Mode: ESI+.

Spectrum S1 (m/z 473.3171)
57.070: 131 C4H9+, 59.061: 118, 116.053: 55, 172.115: 98, 249.067: 507 C13H14O3P+, 305.129: 544, 361.192: 1000 C21H30O3P+ (C8H16 lost), 417.158: 23, 417.254: 503 C25H38O3P+ (C4H8 lost), 473.316: 398 C29H46O3P+ (precursor)
Identity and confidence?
C29H46O3P+; most likely C29H45O3P as [M+H]+. No structure assigned. Class: Benzene and substituted derivatives. (p = 0.90). Retention time: 3.9 min.
Chance of each structure for C29H45O3P [M+H]+: CC(C)(C)c1ccc(OP(C)(=O)Oc2ccc(C(C)(C)C)cc2C(C)(C)C)c(C(C)(C)C)c1 25% | bis(2,4-ditert-butylphenyl) methyl phosphite, COP(Oc1ccc(C(C)(C)C)cc1C(C)(C)C)Oc1ccc(C(C)(C)C)cc1C(C)(C)C 14% | Cc1cc(C(C)(C)C)c(OP(O)Oc2ccc(C(C)(C)C)cc2C(C)(C)C)c(C(C)(C)C)c1 11% | other 50%

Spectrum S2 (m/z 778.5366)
60.082: 31, 86.097: 183 C5H12N+, 125.000: 101 C2H6O4P+, 184.073: 1000 C5H15NO4P+, 207.051: 32, 778.539: 63 C44H77NO8P+ (precursor)
Which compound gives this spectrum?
Lipid: PC 36:6 (C44H76NO8P, [M+H]+). Retention time: 7.4 min.

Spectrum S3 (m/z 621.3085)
57.071: 431 C4H9+, 147.117: 212 C11H15+, 159.080: 137 C11H11O+, 215.143: 159 C15H19O+, 223.051: 1000 C11H12O3P+, 241.062: 168 C11H14O4P+, 271.205: 262 C19H27O+, 279.114: 434 C15H20O3P+, 335.176: 330, 433.154: 111
453.122: 327 C21H27O7P2+ (C12H24 lost), 509.184: 606 C25H35O7P2+ (C8H16 lost), 565.246: 373, 621.309: 677 C33H51O7P2+ (precursor)
What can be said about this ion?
Level 3: related to the [M+H]+ ion of Bis (2,4-di-tert-butylphenyl) pentaerythritol diphosphite, CC(C)(C)c1ccc(OP2OCC3(CO2)COP(Oc2ccc(C(C)(C)C)cc2C(C)(C)C)OC3)c(C(C)(C)C)c1, with +O (+15.9949 Da). 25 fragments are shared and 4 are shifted. Likely C33H50O7P2, observed as [M+H]+. Treat the relationship as a lead only. Retention time: 5.0 min.

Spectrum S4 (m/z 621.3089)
57.071: 337 C4H9+, 147.117: 212 C11H15+, 159.080: 114, 215.143: 171 C15H19O+, 223.051: 1000 C11H12O3P+, 241.063: 84 C11H14O4P+, 271.205: 299, 279.115: 373 C15H20O3P+, 297.128: 55 C22H17O+, 335.176: 307
453.123: 267 C21H27O7P2+ (C12H24 lost), 509.183: 586, 565.247: 333 C29H43O7P2+ (C4H8 lost), 621.310: 706 C33H51O7P2+ (precursor)
What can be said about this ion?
C33H51O7P2+; most likely C33H50O7P2 as [M+H]+. No structure assigned. (p = 0.96). Retention time: 6.1 min.
Chance of each structure for C33H50O7P2 [M+H]+: CC(C)(C)c1ccc(OP2OCC3(CO2)COP(=O)(Oc2ccc(C(C)(C)C)cc2C(C)(C)C)OC3)c(C(C)(C)C)c1 30% | CC(C)(C)c1ccc(OP2(=O)OCC3(CO2)COP(=O)(c2ccc(C(C)(C)C)cc2C(C)(C)C)OC3)c(C(C)(C)C)c1 (in silico) 3% | other 67%

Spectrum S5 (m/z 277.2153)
57.071: 71 C4H9+, 179.106: 163 C11H15O2+ (C7H14 lost), 235.169: 1000 C15H23O2+ (C3H6 lost), 277.215: 154 C18H29O2+ (precursor)
Which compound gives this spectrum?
C18H29O2+; most likely C18H28O2 as [M+H]+. No structure assigned. (p = 0.97). Retention time: 4.3 min.

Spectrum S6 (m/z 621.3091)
57.070: 419 C4H9+, 147.116: 225 C11H15+, 159.080: 160 C11H11O+, 215.142: 181 C15H19O+, 223.051: 1000 C11H12O3P+, 241.061: 179, 271.204: 293, 279.113: 502 C8H25O6P2+, 335.176: 323 C12H33O6P2+, 433.152: 123
453.121: 314, 509.184: 711 C25H35O7P2+ (C8H16 lost), 565.246: 425, 621.309: 748 C33H51O7P2+ (precursor)
Annotation?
C33H51O7P2+; most likely C33H50O7P2 as [M+H]+. No structure assigned. Class: Benzene and substituted derivatives. (p = 0.98). Retention time: 3.9 min.
Chance of each structure for C33H50O7P2 [M+H]+: CC(C)(C)c1ccc(OP2OCC3(CO2)COP(=O)(Oc2ccc(C(C)(C)C)cc2C(C)(C)C)OC3)c(C(C)(C)C)c1 30% | CC(C)(C)c1ccc(OP2(=O)OCC3(CO2)COP(=O)(c2ccc(C(C)(C)C)cc2C(C)(C)C)OC3)c(C(C)(C)C)c1 (in silico) 3% | other 67%

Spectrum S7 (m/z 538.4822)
60.081: 68 C3H10N+, 73.029: 42 C3H5O2+, 81.910: 43, 85.029: 1000 C4H5O2+, 89.060: 39, 176.154: 36, 187.936: 31, 207.052: 136, 207.076: 102, 476.072: 42
538.483: 635 C33H64NO4+ (precursor)
Best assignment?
Ion formula C33H64NO4+; adduct and structure open. Class: Fatty Acyls. (p = 0.99). Retention time: 6.5 min.

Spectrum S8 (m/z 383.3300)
75.027: 43, 81.070: 314 C6H9+, 95.085: 63 C7H11+, 101.886: 52, 110.142: 50, 348.722: 55, 383.329: 1000 C27H43O+ (precursor)
Which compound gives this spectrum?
Ion formula C27H43O+; adduct and structure open. Class: Steroids and steroid derivatives. (p = 0.91). Retention time: 4.7 min.
Chance of each structure for C27H42O [M+H]+: 3,5-cholestadien-7-one, CC(C)CCCC(C)C1CCC2C3C(=O)C=C4C=CCCC4(C)C3CCC12C 38% | CC(C)CCCC(C)C1CCC2C3C(C=O)=C4C=CCCC4(C)C3CCC12C 16% | CC(C)CCCC(C)C1CCC2C3CC=C4C(=O)C=CCC4(C)C3CCC12C 6% | other 40%

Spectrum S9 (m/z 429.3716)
57.070: 114 C4H9+, 71.086: 95 C5H11+, 81.070: 57 C6H9+, 85.101: 47 C6H13+, 95.086: 66 C7H11+, 149.096: 113 C10H13O+, 163.111: 207 C11H15O+, 165.091: 1000 C10H13O2+, 175.111: 71 C12H15O+, 177.090: 108 C11H13O2+
191.106: 115 C12H15O2+, 205.121: 126, 206.994: 46, 429.372: 909 C29H49O2+ (precursor)
What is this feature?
Ion formula C29H49O2+; adduct and structure open. Class: Prenol lipids. (p = 0.99). Retention time: 6.2 min.
Chance of each structure: Cc1c(C)c2c(c(C)c1O)C=CC(C)(CCCC(C)CCCC(C)CCCC(C)C)O2 as [M+H]+ 12% | Tocopherylquinone, CC1=C(C)C(=O)C(CCC(C)(O)CCCC(C)CCCC(C)CCCC(C)C)=C(C)C1=O as [M+H-H2O]+ 9% | Cc1c(C)c2c(c(C)c1O)CCC(C)(CCCC(C)CCCC(C)CCCC(C)(C)O)O2 as [M+H-H2O]+ 4% | 13-hydroxy-alpha-tocopherol, Cc1c(C)c2c(c(C)c1O)CCC(C)(CCCC(C)CCCC(C)CCCC(C)CO)O2 as [M+H-H2O]+ 3% | other 72%

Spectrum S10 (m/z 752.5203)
60.081: 30, 62.946: 25, 86.097: 212 C5H12N+, 89.999: 22, 100.112: 23, 125.000: 108 C2H6O4P+, 184.073: 1000 C5H15NO4P+, 207.936: 112, 310.359: 23, 448.396: 22
752.515: 115 C42H75NO8P+ (precursor)
Identity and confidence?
phosphatidylcholine; PC 34:5; C42H74NO8P; [M+H]+. Only the total of carbons and double bonds is known. Retention time: 6.3 min.

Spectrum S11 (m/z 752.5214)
60.082: 31, 86.097: 223 C5H12N+, 125.000: 109 C2H6O4P+, 184.073: 1000 C5H15NO4P+, 208.876: 45, 208.898: 35, 752.522: 103 C42H75NO8P+ (precursor)
What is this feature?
Lipid: PC 34:5 (C42H74NO8P, [M+H]+). Sum composition; the individual chains are not resolved. Retention time: 6.7 min.

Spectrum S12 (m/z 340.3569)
51.010: 12, 74.097: 141 C4H12N+, 249.957: 11, 340.356: 1000 C22H46NO+ (precursor)
Which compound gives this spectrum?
Ion formula C22H46NO+; adduct and structure open. (p = 0.95). Retention time: 6.0 min.
Chance of each structure for C22H45NO [M+H]+: N,N-diethyloctadecanamide, CCCCCCCCCCCCCCCCCC(=O)N(CC)CC 12% | other 88%

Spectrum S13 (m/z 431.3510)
57.070: 142 C4H9+, 71.086: 118 C5H11+, 81.070: 70 C6H9+, 95.086: 78 C7H11+, 137.059: 74 C8H9O2+, 151.075: 269 C9H11O2+, 165.054: 83 C9H9O3+, 165.090: 157 C10H13O2+, 167.070: 954 C9H11O3+, 189.091: 85 C12H13O2+
193.086: 115 C11H13O3+, 207.101: 123 C12H15O3+, 221.117: 78 C13H17O3+, 431.350: 1000 C28H47O3+ (precursor)
Identity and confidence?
Ion formula C28H47O3+; adduct and structure open. Class: Prenol lipids. (p = 0.99). Retention time: 6.4 min.

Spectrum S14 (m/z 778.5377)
60.081: 24, 86.097: 206 C5H12N+, 124.999: 107 C2H6O4P+, 184.073: 1000 C5H15NO4P+, 208.002: 64 C5H7NO6P+, 208.024: 44 C9H6NO5+, 598.305: 20, 778.532: 33 C44H77NO8P+ (precursor)
Identity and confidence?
Level 3: PC 36:6 | C44H76NO8P | [M+H]+. Sum composition; the individual chains are not resolved. Retention time: 6.8 min.

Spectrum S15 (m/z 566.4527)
60.081: 56 C3H10N+, 86.097: 171 C5H12N+, 104.107: 1000 C5H14NO+, 125.000: 97 C2H6O4P+, 184.073: 175 C5H15NO4P+, 566.453: 398 C30H65NO6P+ (precursor)
Which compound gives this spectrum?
Ion formula C30H65NO6P+; adduct and structure open. Class: Glycerophospholipids. (p = 1.00). Retention time: 6.2 min.

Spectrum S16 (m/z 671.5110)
84.095: 26, 86.097: 141 C5H12N+, 125.000: 101 C2H6O4P+, 184.007: 26, 184.073: 1000 C5H15NO4P+, 206.795: 215, 207.245: 29
Identity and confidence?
Fragments are those of a sphingomyelin. Mass fits SM 32:3;O2, C37H71N2O6P, as [M+H]+. Retention time: 4.7 min.

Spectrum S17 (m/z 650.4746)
86.097: 114 C5H12N+, 125.000: 40 C2H6O4P+, 184.073: 1000 C5H15NO4P+, 185.077: 50, 186.077: 76, 207.939: 127, 351.929: 25, 394.725: 26, 474.150: 23, 650.479: 39 C34H69NO8P+ (precursor)
Identity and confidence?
Level 3: PC 26:0 | C34H68NO8P | [M+H]+. Sum composition; the individual chains are not resolved. Retention time: 5.9 min.

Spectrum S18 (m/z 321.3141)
55.055: 93 C4H7+, 57.070: 78 C4H9+, 67.055: 103 C5H7+, 69.070: 235 C5H9+, 81.070: 195 C6H9+, 83.086: 196 C6H11+, 95.086: 207 C7H11+, 97.101: 192 C7H13+, 109.101: 134 C8H13+, 111.117: 89 C8H15+
123.117: 72 C9H15+ (C13H26O lost), 135.116: 78 C10H15+ (C12H26O lost), 303.304: 151, 321.314: 1000 C22H41O+ (precursor)
Which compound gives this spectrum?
Ion formula C22H41O+; adduct and structure open. Class: Fatty Acyls. May be an in-source fragment. (p = 1.00). Retention time: 4.9 min.

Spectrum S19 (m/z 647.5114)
86.097: 134 C5H12N+, 106.954: 22, 125.000: 46 C2H6O4P+, 184.073: 1000 C5H15NO4P+, 206.755: 129, 358.718: 24, 379.153: 25
What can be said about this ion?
sphingomyelin; SM 30:1;O2; C35H71N2O6P; [M+H]+. Retention time: 5.6 min.

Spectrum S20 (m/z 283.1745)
89.060: 1000 C4H9O2+ (C8H18O5 lost), 133.086: 461 C6H13O3+ (C6H14O4 lost), 177.113: 49 C8H17O4+ (C4H10O3 lost), 262.234: 41, 283.174: 44 C12H27O7+ (precursor)
What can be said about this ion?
[M+H]+ of C12H26O7: Hexaethylene glycol, OCCOCCOCCOCCOCCOCCO, or an isomer much like it. Class: Organooxygen compounds. (p = 0.94). Retention time: 6.6 min.
Chance of each structure for C12H26O7 [M+H]+: Hexaethylene glycol, OCCOCCOCCOCCOCCOCCO 47% | other 53%

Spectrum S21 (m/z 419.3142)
57.071: 174 C4H9+, 71.086: 456 C5H11+, 85.101: 287 C6H13+, 108.897: 25, 117.895: 28, 125.060: 57 C7H9O2+, 140.877: 29, 149.023: 1000 C8H5O3+, 153.055: 213 C8H9O3+, 160.903: 25
161.883: 26, 403.160: 29
Best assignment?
The ion is best explained as C26H43O4+. Retention time: 5.0 min.

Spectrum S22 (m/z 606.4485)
59.978: 30, 60.081: 75 C3H10N+, 86.097: 323 C5H12N+, 104.107: 843 C5H14NO+, 118.124: 31, 124.999: 77 C2H6O4P+, 147.141: 38, 163.884: 34, 184.073: 1000 C5H15NO4P+, 207.073: 54
207.097: 200, 212.121: 34, 223.269: 36, 606.449: 425 C32H65NO7P+ (precursor)
Identity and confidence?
[M+H]+ of LPC 24:1, C32H64NO7P (rule-based lipid annotation). Retention time: 5.2 min.

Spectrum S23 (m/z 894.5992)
86.097: 186 C5H12N+, 125.000: 101 C2H6O4P+, 184.073: 1000 C5H15NO4P+, 208.878: 29, 208.897: 35, 894.605: 75 C53H85NO8P+ (precursor)
Identity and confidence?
The ion is best explained as C53H85NO8P+. Retention time: 6.9 min.

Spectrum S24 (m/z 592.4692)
60.081: 47 C3H10N+, 71.073: 22, 86.097: 185 C5H12N+, 104.107: 1000 C5H14NO+, 125.000: 70 C2H6O4P+, 184.073: 174 C5H15NO4P+, 592.469: 430 C32H67NO6P+ (precursor)
Identity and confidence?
Lipid LPC O-24:1 (C32H66NO6P, [M+H]+); chains and positions are not fixed. (p = 0.95). Retention time: 6.1 min.

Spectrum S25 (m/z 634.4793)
60.081: 58 C3H10N+, 62.066: 38, 86.097: 329 C5H12N+, 90.977: 38, 104.107: 688 C5H14NO+, 124.953: 39, 124.999: 162 C2H6O4P+, 184.073: 1000 C5H15NO4P+, 226.950: 74, 228.147: 39
232.746: 42, 482.742: 39, 594.204: 38, 634.483: 338 C34H69NO7P+ (precursor)
Best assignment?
C34H69NO7P+; most likely C34H68NO7P as [M+H]+. No structure assigned. Class: Glycerophospholipids. (p = 0.96). Retention time: 7.2 min.

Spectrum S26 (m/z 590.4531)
53.967: 48, 60.081: 57 C3H10N+, 86.097: 415 C5H12N+, 104.107: 769 C5H14NO+, 125.000: 354 C2H6O4P+, 157.910: 59, 181.025: 89, 184.073: 352 C5H15NO4P+, 240.098: 83, 545.824: 57
590.455: 1000 C32H65NO6P+ (precursor)
What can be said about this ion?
Ion formula C32H65NO6P+; adduct and structure open. Class: Glycerophospholipids. (p = 0.98). Retention time: 5.9 min.

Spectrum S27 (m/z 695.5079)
86.097: 392 C5H12N+, 146.981: 429, 242.227: 63, 247.129: 59, 512.443: 970 C32H59NNaO2+ (C5H14NO4P lost), 636.433: 461, 695.508: 1000 C37H73N2NaO6P+ (precursor)
What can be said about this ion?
C37H73N2NaO6P+; most likely C37H73N2O6P as [M+Na]+. No structure assigned. Class: Sphingolipids. (p = 0.98). Retention time: 6.2 min.

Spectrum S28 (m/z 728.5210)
60.081: 31, 61.058: 32, 86.097: 139 C5H12N+, 97.104: 24, 125.000: 104 C2H6O4P+, 182.097: 26, 184.073: 1000 C5H15NO4P+, 300.269: 26, 728.520: 60 C40H75NO8P+ (precursor)
What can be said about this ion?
Level 3: PC 32:3 | C40H74NO8P | [M+H]+. Retention time: 6.9 min.

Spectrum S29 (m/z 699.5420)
86.097: 137 C5H12N+, 119.085: 26, 125.000: 76 C2H6O4P+, 184.073: 1000 C5H15NO4P+, 699.542: 24 C39H76N2O6P+ (precursor)
What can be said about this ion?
Lipid: SM 34:3;O2 (C39H75N2O6P, [M+H]+). Sum composition; the individual chains are not resolved. Retention time: 7.2 min.

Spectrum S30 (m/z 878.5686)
86.097: 228 C5H12N+, 125.000: 109 C2H6O4P+, 184.073: 1000 C5H15NO4P+, 878.563: 98 C52H81NO8P+ (precursor)
Annotation?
PC 44:12, C52H80NO8P, [M+H]+; phosphatidylcholine by its class-specific fragments. Only the total of carbons and double bonds is known. Retention time: 6.9 min.

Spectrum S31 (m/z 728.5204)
60.081: 35, 86.097: 175 C5H12N+, 125.000: 109 C2H6O4P+, 184.073: 1000 C5H15NO4P+, 207.244: 48, 728.521: 85 C40H75NO8P+ (precursor)
Which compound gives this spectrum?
PC 32:3, C40H74NO8P, [M+H]+; phosphatidylcholine by its class-specific fragments. Retention time: 7.3 min.

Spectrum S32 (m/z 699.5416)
86.097: 122 C5H12N+, 119.086: 237 C9H11+, 120.089: 68, 124.999: 77 C2H6O4P+, 135.080: 23, 184.073: 1000 C5H15NO4P+, 206.787: 109, 654.447: 21, 699.532: 60
Best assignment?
Lipid: SM 34:3;O2 (C39H75N2O6P, [M+H]+). Sum composition; the individual chains are not resolved. Retention time: 6.4 min.

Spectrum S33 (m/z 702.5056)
60.081: 23, 86.097: 141 C5H12N+, 124.999: 93 C2H6O4P+, 184.073: 1000 C5H15NO4P+, 206.863: 102, 702.507: 103 C38H73NO8P+ (precursor)
What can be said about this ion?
[M+H]+ of PC 30:2, C38H72NO8P (rule-based lipid annotation). Retention time: 6.6 min.

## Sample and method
Organism or sample type: Homo sapiens
MS platform: Q-Exactive HF
Sample: time: before training; treatment: before mindfulness training (control)
Title: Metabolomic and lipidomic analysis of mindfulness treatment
